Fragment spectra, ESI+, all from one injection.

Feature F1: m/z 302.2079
{84.0812, 57} "C5H10N+"
{86.0967, 1000} "C5H12N+"
{129.1025, 70} "C6H13N2O+ (C8H15NO3 lost)"
{132.1022, 144} "C6H14NO2+ (C8H14N2O2 lost)"
{143.1182, 317} "C7H15N2O+ (C7H13NO3 lost)"
{171.1131, 185} "C8H15N2O2+ (C6H13NO2 lost)"
{189.1236, 167} "C8H17N2O3+ (C6H11NO lost)"
{201.1236, 25}
{302.2084, 24} "precursor"
Annotation: Ion C14H28N3O4+, likely [M+H]+ of C14H27N3O4; structure open. (p = 0.99). It comes off at 143 s.

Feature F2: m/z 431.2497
{86.0967, 1000} "C5H12N+"
{132.1021, 206} "C6H14NO2+"
{157.1339, 834} "C8H17N2O+"
{185.1287, 284} "C9H17N2O2+"
{189.1235, 105} "C8H17N2O3+"
{201.1237, 220} "C9H17N2O3+"
{215.1397, 144} "C10H19N2O3+"
{229.1186, 156} "C10H17N2O4+"
{247.1294, 367} "C10H19N2O5+ (C9H16N2O2 lost)"
{300.1555, 131} "C13H22N3O5+ (C6H13NO2 lost)"
Annotation: Ion C19H35N4O7+, likely [M+H]+ of C19H34N4O7; structure open. Likely class: Polypeptides. (p = 0.99). It comes off at 145 s.

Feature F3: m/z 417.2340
{75.0557, 93} "C2H7N2O+"
{86.0967, 553} "C5H12N+"
{132.1022, 198} "C6H14NO2+"
{143.1181, 1000} "C7H15N2O+"
{171.1131, 275} "C8H15N2O2+"
{201.1237, 331} "C9H17N2O3+"
{212.0919, 107} "C10H14NO4+"
{229.1186, 175} "C10H17N2O4+ (C8H16N2O3 lost)"
{247.1293, 478} "C10H19N2O5+ (C8H14N2O2 lost)"
{286.1404, 152} "C12H20N3O5+ (C6H13NO2 lost)"
Annotation: Ion C18H33N4O7+, likely [M+H]+ of C18H32N4O7; structure open. Likely class: Polypeptides. (p = 1.00). It comes off at 146 s.

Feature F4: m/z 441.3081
{86.0966, 180} "C5H12N+"
{116.0714, 21}
{120.0812, 53} "C8H10N+"
{199.1811, 87} "C11H23N2O+"
{215.1396, 1000} "C10H19N2O3+"
{227.1758, 20}
{357.1815, 60}
Annotation: Ion C22H41N4O5+, likely [M+H]+ of C22H40N4O5; structure open. Likely class: Polypeptides. (p = 0.98). It comes off at 146 s.
Candidates for C22H40N4O5 [M+H]+, with the chance of each: CC(C)CC(N)C(=O)NC(CC(C)C)C(=O)N1CCCC1C(=O)NC(C(=O)O)C(C)C (in silico) (5%); CCC(C)C(NC(=O)C(N)CC(C)C)C(=O)N1CCCC1C(=O)NC(C(=O)O)C(C)C (in silico) (3%); CCC(C)C(N)C(=O)NC(CC(C)C)C(=O)N1CCCC1C(=O)NC(C(=O)O)C(C)C (in silico) (3%); other (89%)

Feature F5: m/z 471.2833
{86.0966, 1000} "C5H12N+"
{116.0708, 615} "C5H10NO2+"
{120.0809, 118} "C8H10N+"
{129.0659, 146} "C5H9N2O2+"
{197.1288, 189} "C10H17N2O2+"
{215.1395, 951} "C10H19N2O3+"
{225.1239, 125} "C11H17N2O3+"
{229.1551, 748} "C11H21N2O3+"
{230.1575, 258}
{243.1345, 654} "C11H19N2O4+"
Annotation: Ion C22H39N4O7+, likely [M+H]+ of C22H38N4O7; structure open. (p = 0.96). It comes off at 146 s.

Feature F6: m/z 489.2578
{86.0966, 660} "C5H12N+"
{102.0551, 123} "C4H8NO2+"
{132.1019, 203} "C6H14NO2+"
{197.1287, 472} "C10H17N2O2+"
{201.1237, 1000} "C9H17N2O3+"
{215.1395, 259} "C10H19N2O3+"
{225.1240, 148} "C11H17N2O3+"
{229.1186, 263} "C10H17N2O4+"
{243.1342, 525} "C11H19N2O4+"
{247.1289, 167} "C10H19N2O5+"
Annotation: Ion C21H37N4O9+, likely [M+H]+ of C21H36N4O9; structure open. Likely class: Polypeptides. (p = 0.99). It comes off at 150 s.

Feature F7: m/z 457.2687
{84.0812, 36}
{86.0967, 691} "C5H12N+"
{116.0708, 179} "C5H10NO2+"
{129.1025, 62} "C6H13N2O+"
{183.1138, 47} "C9H15N2O2+"
{201.1236, 411} "C9H17N2O3+"
{203.1035, 57} "C8H15N2O4+"
{229.1201, 252} "C13H15N3O+•"
{229.1551, 1000} "C11H21N2O3+"
{342.2029, 53} "C16H28N3O5+ (C5H9NO2 lost)"
Annotation: Ion C21H37N4O7+, likely [M+H]+ of C21H36N4O7; structure open. (p = 0.95). It comes off at 155 s.

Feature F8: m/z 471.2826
{86.0967, 199} "C5H12N+"
{102.0551, 24}
{116.0707, 74} "C5H10NO2+"
{183.1494, 45} "C10H19N2O+"
{197.1287, 41} "C10H17N2O2+"
{215.1395, 197} "C10H19N2O3+"
{229.1552, 1000} "C11H21N2O3+"
{230.1593, 25}
{243.1342, 165} "C11H19N2O4+"
{356.2185, 22}
Annotation: The ion is C22H39N4O7+. (p = 0.97). It comes off at 155 s.

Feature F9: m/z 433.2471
{86.0967, 366} "C5H12N+"
{127.0868, 104} "C6H11N2O+"
{155.0818, 425} "C7H11N2O2+"
{183.1493, 198} "C10H19N2O+"
{188.0710, 175} "C11H10NO2+"
{205.0976, 85} "C11H13N2O2+"
{211.1443, 148} "C11H19N2O2+"
{223.1086, 110} "C11H15N2O3+"
{320.1610, 1000} "C16H22N3O4+ (C6H11NO lost)"
{433.2459, 399} "precursor"
Annotation: Ion C22H33N4O5+, likely [M+H]+ of C22H32N4O5; structure open. Likely class: Polypeptides. (p = 0.95). It comes off at 155 s.

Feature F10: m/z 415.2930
{86.0966, 1000} "C5H12N+"
{141.1023, 248} "C7H13N2O+"
{157.1339, 608} "C8H17N2O+"
{185.1288, 491} "C9H17N2O2+"
{185.1650, 250} "C10H21N2O+"
{213.1601, 132} "C11H21N2O2+"
{231.1708, 404} "C11H23N2O3+ (C9H16N2O2 lost)"
{272.1761, 157}
{284.1976, 152} "C14H26N3O3+ (C6H13NO2 lost)"
{300.1705, 108}
Annotation: Ion C20H39N4O5+, likely [M+H]+ of C20H38N4O5; structure open. (p = 0.96). It comes off at 156 s.

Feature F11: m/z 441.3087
{86.0966, 906} "C5H12N+"
{116.0708, 415} "C5H10NO2+"
{183.1492, 58} "C10H19N2O+"
{185.1652, 528} "C10H21N2O+"
{199.1808, 245} "C11H23N2O+"
{213.1602, 674} "C11H21N2O2+"
{215.1397, 222} "C10H19N2O3+"
{227.1759, 297} "C12H23N2O2+"
{229.1551, 1000} "C11H21N2O3+"
{326.2441, 135} "C17H32N3O3+ (C5H9NO2 lost)"
Annotation: Ion C22H41N4O5+, likely [M+H]+ of C22H40N4O5; structure open. (p = 1.00). It comes off at 157 s.

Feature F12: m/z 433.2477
{86.0967, 850} "C5H12N+"
{120.0809, 562} "C8H10N+"
{127.0867, 536} "C6H11N2O+"
{129.1021, 243} "C6H13N2O+"
{155.0817, 852} "C7H11N2O2+"
{188.0711, 316} "C11H10NO2+"
{211.1447, 240} "C11H19N2O2+"
{263.1398, 723} "C14H19N2O3+ (C8H14N2O2 lost)"
{320.1608, 1000} "C16H22N3O4+ (C6H11NO lost)"
{433.2498, 468} "precursor"
Annotation: Ion C22H33N4O5+, likely [M+H]+ of C22H32N4O5; structure open. (p = 0.91). It comes off at 160 s.

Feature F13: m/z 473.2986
{86.0966, 1000} "C5H12N+"
{132.1019, 66} "C6H14NO2+"
{185.1653, 95} "C10H21N2O+"
{199.1807, 426} "C11H23N2O+"
{201.1236, 75} "C9H17N2O3+"
{227.1759, 152} "C12H23N2O2+"
{229.1548, 86} "C11H21N2O3+"
{243.1342, 117} "C11H19N2O4+"
{247.1296, 102} "C10H19N2O5+"
{342.2029, 77} "C16H28N3O5+ (C6H13NO2 lost)"
Annotation: Ion C22H41N4O7+, likely [M+H]+ of C22H40N4O7; structure open. (p = 0.99). It comes off at 161 s.

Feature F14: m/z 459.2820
{86.0967, 250} "C5H12N+"
{129.1026, 34}
{132.1023, 33}
{141.1024, 37}
{183.1133, 41} "C9H15N2O2+"
{185.1651, 38}
{201.1236, 1000} "C9H17N2O3+"
{229.1188, 715} "C10H17N2O4+"
{231.1707, 258} "C11H23N2O3+"
{328.1867, 124} "C15H26N3O5+ (C6H13NO2 lost)"
Annotation: Ion C21H39N4O7+, likely [M+H]+ of C21H38N4O7; structure open. (p = 0.94). It comes off at 162 s.

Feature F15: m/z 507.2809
{86.0967, 1000} "C5H12N+"
{120.0810, 595} "C8H10N+"
{166.0866, 396} "C9H12NO2+"
{185.1653, 886} "C10H21N2O+"
{199.1810, 108} "C11H23N2O+"
{213.1601, 454} "C11H21N2O2+"
{231.1134, 360} "C13H15N2O2+"
{243.1346, 107} "C11H19N2O4+"
{277.1189, 865} "C14H17N2O4+"
{295.1298, 151} "C14H19N2O5+"
Annotation: Ion C25H39N4O7+, likely [M+H]+ of C25H38N4O7; structure open. (p = 1.00). It comes off at 163 s.

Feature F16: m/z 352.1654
{84.0811, 26}
{86.0966, 65}
{120.0810, 1000} "C8H10N+ phenylalanine immonium"
{129.1023, 25}
{146.0601, 66} "C9H8NO+"
{159.0925, 33} "C10H11N2+ tryptophan immonium"
{175.0872, 49} "C10H11N2O+ (C10H11NO2 lost)"
{188.0709, 614} "C11H10NO2+ (C9H12N2O lost)"
{205.0975, 335} "C11H13N2O2+ (C9H9NO lost)"
{352.1666, 136} "precursor"
Annotation: Neutral formula C20H21N3O3 ([M+H]+); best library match H-phe-trp-oh, SMILES NC(Cc1ccccc1)C(=O)NC(Cc1c[nH]c2ccccc12)C(=O)O. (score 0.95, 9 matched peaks). It comes off at 164 s.

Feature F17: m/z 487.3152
{86.0967, 1000} "C5H12N+"
{132.1020, 79} "C6H14NO2+"
{197.1287, 210} "C10H17N2O2+"
{199.1806, 366} "C11H23N2O+"
{215.1394, 146} "C10H19N2O3+"
{227.1759, 168} "C12H23N2O2+"
{243.1344, 576} "C11H19N2O4+"
{245.1863, 66} "C12H25N2O3+"
{261.1446, 79} "C11H21N2O5+"
{356.2189, 55} "C17H30N3O5+ (C6H13NO2 lost)"
Annotation: Ion C23H43N4O7+, likely [M+H]+ of C23H42N4O7; structure open. (p = 0.99). It comes off at 166 s.

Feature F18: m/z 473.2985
{86.0967, 1000} "C5H12N+"
{183.1495, 155} "C10H19N2O+"
{199.1810, 187} "C11H23N2O+"
{201.1237, 434} "C9H17N2O3+"
{211.1446, 44} "C11H19N2O2+"
{229.1189, 259} "C10H17N2O4+"
{245.1863, 176} "C12H25N2O3+"
{247.1292, 49} "C10H19N2O5+"
{263.1396, 733}
{342.2012, 58} "C16H28N3O5+ (C6H13NO2 lost)"
Annotation: Ion C22H41N4O7+, likely [M+H]+ of C22H40N4O7; structure open. Likely class: Polypeptides. (p = 0.97). It comes off at 167 s.

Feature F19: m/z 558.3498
{86.0966, 1000} "C5H12N+"
{185.1651, 292} "C10H21N2O+"
{187.1080, 391} "C8H15N2O3+"
{199.1805, 219} "C11H23N2O+"
{201.1241, 297} "C9H17N2O3+"
{213.1602, 321} "C11H21N2O2+"
{215.1030, 405} "C9H15N2O4+"
{219.0801, 476} "C16H11O+"
{227.1762, 243} "C12H23N2O2+"
{328.1876, 381} "C15H26N3O5+"
Annotation: Ion C26H48N5O8+, likely [M+H]+ of C26H47N5O8; structure open. (p = 1.00). It comes off at 171 s.

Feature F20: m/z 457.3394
{86.0967, 1000} "C5H12N+"
{132.1023, 43} "C6H14NO2+"
{185.1652, 297} "C10H21N2O+"
{199.1806, 257} "C11H23N2O+"
{213.1602, 265} "C11H21N2O2+"
{227.1759, 205} "C12H23N2O2+"
{231.1709, 157} "C11H23N2O3+"
{245.1865, 219} "C12H25N2O3+"
{326.2451, 58} "C17H32N3O3+ (C6H13NO2 lost)"
Annotation: Ion C23H45N4O5+, likely [M+H]+ of C23H44N4O5; structure open. (p = 0.97). It comes off at 175 s.

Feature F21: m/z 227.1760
{84.0809, 34}
{86.0966, 1000} "C5H12N+ (C7H11NO2 lost)"
{90.9768, 99}
{98.0965, 33}
{114.0914, 117} "C6H12NO+ (C6H11NO lost)"
{154.1593, 156} "C10H20N+ (C2H3NO2 lost)"
{163.0029, 32}
{182.1541, 365} "C11H20NO+ (CH3NO lost)"
{199.1807, 142} "C11H23N2O+ (CO lost)"
{227.1757, 663} "precursor"
Annotation: Ion C12H23N2O2+, likely [M+H]+ of C12H22N2O2; structure open. (p = 0.96). It comes off at 178 s.
Candidates for C12H22N2O2 [M+H]+, with the chance of each: Cyclo(L-leucyl-leucyl), CC(C)CC1NC(=O)C(CC(C)C)NC1=O (51%); Cyclo-(Leu-Ile), CCC(C)C1N=C(O)C(CC(C)C)N=C1O (4%); other (45%)

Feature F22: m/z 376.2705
{86.0965, 35}
{95.0856, 31}
{102.0551, 299} "C4H8NO2+"
{106.0502, 74} "C3H8NO3+"
{109.1014, 39}
{120.0657, 1000} "C4H10NO3+"
{203.1804, 34}
{221.1910, 30}
{322.2381, 67} "C19H32NO3+ (3 H2O lost)"
{340.2487, 272} "C19H34NO4+ (2 H2O lost)"
Annotation: Ion C19H38NO6+, likely [M+H]+ of C19H37NO6; structure open. (p = 0.96). It comes off at 186 s.

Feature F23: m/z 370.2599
{81.0701, 213} "C6H9+"
{93.0699, 133} "C7H9+"
{95.0857, 110} "C7H11+"
{102.0551, 451} "C4H8NO2+"
{106.0503, 179}
{120.0658, 1000} "C4H10NO3+"
{149.1333, 150} "C11H17+"
{159.1179, 131}
{233.1902, 120} "C16H25O+ (C4H11NO4 lost)"
{352.2483, 244} "C20H34NO4+ (H2O lost)"
Annotation: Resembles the [M+H]+ spectrum of FA 16:1 amide of threonine (m/z 356.2795); the precursor differs by +O -H2. Ion C20H36NO5+, neutral C20H35NO5. The formula is firmer than the structure. It comes off at 208 s.

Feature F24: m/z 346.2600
{88.0396, 23}
{95.0857, 23}
{102.0551, 321} "C4H8NO2+"
{106.0500, 187} "C3H8NO3+"
{109.1013, 20}
{120.0657, 1000} "C4H10NO3+"
{310.2386, 53} "C18H32NO3+ (2 H2O lost)"
{328.2492, 164} "C18H34NO4+ (H2O lost)"
Annotation: Ion C18H36NO5+, likely [M+H]+ of C18H35NO5; structure open. Likely class: Carboxylic acids and derivatives. (p = 0.99). It comes off at 239 s.

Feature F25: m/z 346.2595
{88.0395, 112} "C3H6NO2+"
{95.0859, 23} "C7H11+"
{106.0500, 1000} "C3H8NO3+"
{109.1012, 22} "C8H13+"
{135.1169, 20} "C10H15+"
{310.2375, 42} "C18H32NO3+ (2 H2O lost)"
{328.2489, 144} "C18H34NO4+ (H2O lost)"
Annotation: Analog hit: 3-hydroxylauroyl serine | CCCCCCCCCC(O)CC(=O)NC(CO)C(=O)O | [M+H]+ | delta +42.0470 | +C3H6. Ion C18H36NO5+, neutral C18H35NO5. Reads as C3H6 more (longer chain). The scaffold is a hypothesis. It comes off at 244 s.

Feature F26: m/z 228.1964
{81.0702, 431} "C6H9+ (C7H17NO2 lost)"
{83.0858, 420} "C6H11+ (C7H15NO2 lost)"
{95.0857, 1000} "C7H11+ (C6H15NO2 lost)"
{97.1012, 279} "C7H13+ (C6H13NO2 lost)"
{109.1013, 600} "C8H13+ (C5H13NO2 lost)"
{119.0859, 182} "C9H11+ (C4H15NO2 lost)"
{133.1014, 183} "C10H13+ (C3H13NO2 lost)"
{151.1484, 145} "C11H19+ (C2H7NO2 lost)"
{175.1482, 744} "C13H19+ (2 H2O + NH3 lost)"
{193.1590, 328} "C13H21O+ (H2O + NH3 lost)"
Annotation: The ion is C13H26NO2+. Likely class: Fatty Acyls. (p = 1.00). It comes off at 248 s.

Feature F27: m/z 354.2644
{81.0701, 42} "C6H9+"
{95.0856, 111} "C7H11+"
{102.0551, 377} "C4H8NO2+"
{109.1012, 38} "C8H13+"
{120.0658, 1000} "C4H10NO3+"
{135.1165, 44} "C10H15+"
{161.1328, 33} "C12H17+ (C8H19NO4 lost)"
{217.1946, 35} "C16H25+ (C4H11NO4 lost)"
{336.2548, 45} "C20H34NO3+ (H2O lost)"
{354.2644, 212} "precursor"
Annotation: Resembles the [M+H]+ spectrum of FA 16:1 amide of threonine (m/z 356.2795); the precursor differs by -H2. That gives C20H35NO4 ([M+H]+). Probably two fewer hydrogens (one more ring or double bond); the site is not known. The formula is firmer than the structure. It comes off at 252 s.

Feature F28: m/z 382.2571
{112.0307, 27}
{142.0475, 139} "C4H9NNaO3+"
{197.9346, 23}
{281.2098, 33} "C15H30NaO3+ (C4H7NO2 lost)"
{297.0408, 27}
{320.2557, 133} "C18H35NNaO2+ (CH2O3 lost)"
{364.2473, 158} "C19H35NNaO4+ (H2O lost)"
{382.2566, 1000} "precursor"
Annotation: Ion C19H37NNaO5+, likely [M+Na]+ of C19H37NO5; structure open. Likely class: Carboxylic acids and derivatives. (p = 0.99). It comes off at 253 s.
Candidates for C19H37NO5 [M+Na]+, with the chance of each: CCCCCCCCCCCCC(O)CC(=O)NC(C(=O)O)C(C)O (in silico) (14%); other (86%)

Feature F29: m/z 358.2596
{81.0702, 74} "C6H9+"
{88.0394, 99} "C3H6NO2+"
{95.0857, 140} "C7H11+"
{106.0500, 1000} "C3H8NO3+"
{109.1013, 57} "C8H13+"
{121.1013, 39} "C9H13+"
{135.1171, 28} "C10H15+"
{161.1328, 53} "C12H17+ (C7H19NO5 lost)"
{217.1954, 44} "C16H25+ (C3H11NO5 lost)"
{340.2486, 223} "C19H34NO4+ (H2O lost)"
Annotation: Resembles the [M+H]+ spectrum of 3-hydroxylauroyl serine (CCCCCCCCCC(O)CC(=O)NC(CO)C(=O)O, m/z 304.2118); the precursor differs by +C4H6. Formula C19H35NO5, [M+H]+. The formula is firmer than the structure. It comes off at 254 s.

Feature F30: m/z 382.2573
{120.0648, 17} "C4H10NO3+"
{142.0478, 144} "C4H9NNaO3+"
{320.2559, 139} "C18H35NNaO2+ (CH2O3 lost)"
{364.2464, 117} "C19H35NNaO4+ (H2O lost)"
{382.2569, 1000} "precursor"
Annotation: Ion C19H37NNaO5+, likely [M+Na]+ of C19H37NO5; structure open. (p = 1.00). It comes off at 258 s.
Candidates for C19H37NO5 [M+Na]+, with the chance of each: CCCCCCCCCCCCC(O)CC(=O)NC(C(=O)O)C(C)O (in silico) (14%); other (86%)

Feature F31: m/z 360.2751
{102.0551, 320} "C4H8NO2+"
{120.0657, 1000} "C4H10NO3+"
{163.0752, 24}
{324.2542, 35}
{342.2639, 129} "C19H36NO4+ (H2O lost)"
Annotation: Ion C19H38NO5+, likely [M+H]+ of C19H37NO5; structure open. (p = 0.99). It comes off at 259 s.
Candidates for C19H37NO5 [M+H]+, with the chance of each: CC(O)C(NC(=O)CCCCCCCCCCCCCCO)C(=O)O (in silico) (9%); CCCCCCCCCCCCC(O)CC(=O)NC(C(=O)O)C(C)O (in silico) (5%); 4-hydroxy-2-(3-hydroxypentadecanoylamino)butanoic acid, CCCCCCCCCCCCC(O)CC(=O)NC(CCO)C(=O)O (in silico) (3%); other (83%)

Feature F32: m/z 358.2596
{81.0702, 78} "C6H9+"
{83.0857, 71} "C6H11+"
{95.0859, 98} "C7H11+"
{102.0552, 476} "C4H8NO2+"
{106.0501, 101}
{120.0658, 1000} "C4H10NO3+"
{203.1797, 70}
{294.2432, 63} "C18H32NO2+ (CH2O2 + H2O lost)"
{340.2485, 456} "C19H34NO4+ (H2O lost)"
{358.2589, 116} "precursor"
Annotation: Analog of FA 13:1 amide of threonine; mass difference +44.0262, +C2H4O. Formula C19H35NO5, [M+H]+. The scaffold is a hypothesis. It comes off at 259 s.

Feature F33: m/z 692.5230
{81.0702, 144} "C6H9+"
{83.0858, 98} "C6H11+"
{85.1014, 87} "C6H13+"
{95.0856, 291} "C7H11+"
{97.1013, 108} "C7H13+"
{109.1014, 98} "C8H13+"
{123.1171, 104} "C9H15+"
{137.1326, 63} "C10H17+"
{537.4902, 309} "C34H65O4+ (C3H10NO4P lost)"
{551.5042, 1000} "C35H67O4+ (C2H8NO4P lost)"
Annotation: [M+H]+ of PE 32:0, C37H74NO8P (rule-based lipid annotation). It comes off at 262 s.

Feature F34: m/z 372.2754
{81.0702, 49} "C6H9+"
{95.0856, 116} "C7H11+"
{102.0551, 358} "C4H8NO2+"
{109.1015, 40}
{120.0657, 1000} "C4H10NO3+"
{121.1013, 36}
{135.1167, 32}
{217.1962, 27}
{336.2537, 58} "C20H34NO3+ (2 H2O lost)"
{354.2645, 254} "C20H36NO4+ (H2O lost)"
Annotation: Ion C20H38NO5+, likely [M+H]+ of C20H37NO5; structure open. Likely class: Carboxylic acids and derivatives. (p = 0.99). It comes off at 262 s.
Candidates for C20H37NO5 [M+H]+, with the chance of each: CCCCCCCCC(=O)CCCCCCC(=O)NC(C(=O)O)C(C)O (in silico) (5%); other (95%)

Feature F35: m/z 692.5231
{81.0700, 164} "C6H9+"
{83.0858, 140} "C6H11+"
{85.1014, 66} "C6H13+"
{95.0858, 235} "C7H11+"
{97.1012, 107} "C7H13+"
{109.1015, 175} "C8H13+"
{111.1169, 67} "C8H15+"
{123.1169, 83} "C9H15+"
{537.4881, 404} "C34H65O4+ (C3H10NO4P lost)"
{551.5040, 1000} "C35H67O4+ (C2H8NO4P lost)"
Annotation: PE 32:0, C37H74NO8P, [M+H]+; phosphatidylethanolamine by its class-specific fragments. Only the total of carbons and double bonds is known. It comes off at 274 s.

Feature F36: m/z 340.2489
{81.0701, 213} "C6H9+"
{88.0395, 143} "C3H6NO2+"
{95.0856, 155} "C7H11+"
{97.1011, 70} "C7H13+"
{106.0501, 1000} "C3H8NO3+"
{109.1016, 128} "C8H13+"
{217.1955, 132} "C16H25+ (C3H9NO4 lost)"
{235.2063, 94} "C16H27O+ (C3H7NO3 lost)"
{322.2368, 159} "C19H32NO3+ (H2O lost)"
{340.2511, 101} "precursor"
Annotation: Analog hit: FA 18:1 amide of serine | [M+H]+ | delta -30.0470 | -C2H6. So [M+H]+ of C19H33NO4. The formula is firmer than the structure. It comes off at 278 s.

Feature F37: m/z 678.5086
{81.0702, 210} "C6H9+"
{83.0857, 97} "C6H11+"
{85.1016, 80} "C6H13+"
{95.0857, 281} "C7H11+"
{97.1013, 123} "C7H13+"
{109.1015, 184} "C8H13+"
{123.1170, 75} "C9H15+"
{268.2641, 67} "C17H34NO+"
{523.4724, 513} "C33H63O4+ (C3H10NO4P lost)"
{537.4888, 1000} "C34H65O4+ (C2H8NO4P lost)"
Annotation: Level 3: PE 31:0 | C36H72NO8P | [M+H]+. It comes off at 279 s.

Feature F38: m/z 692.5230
{81.0702, 183} "C6H9+"
{83.0858, 167} "C6H11+"
{85.1015, 115} "C6H13+"
{95.0858, 316} "C7H11+"
{97.1015, 152} "C7H13+"
{109.1013, 192} "C8H13+"
{123.1170, 105} "C9H15+"
{268.2639, 58} "C17H34NO+"
{537.4886, 473} "C34H65O4+ (C3H10NO4P lost)"
{551.5042, 1000} "C35H67O4+ (C2H8NO4P lost)"
Annotation: PE 32:0, C37H74NO8P, [M+H]+; phosphatidylethanolamine by its class-specific fragments. It comes off at 279 s.

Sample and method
Source: Bacillus subtilis
Instrument: Q Exactive
Project: Bacillus-Fungus interaction IV
MassIVE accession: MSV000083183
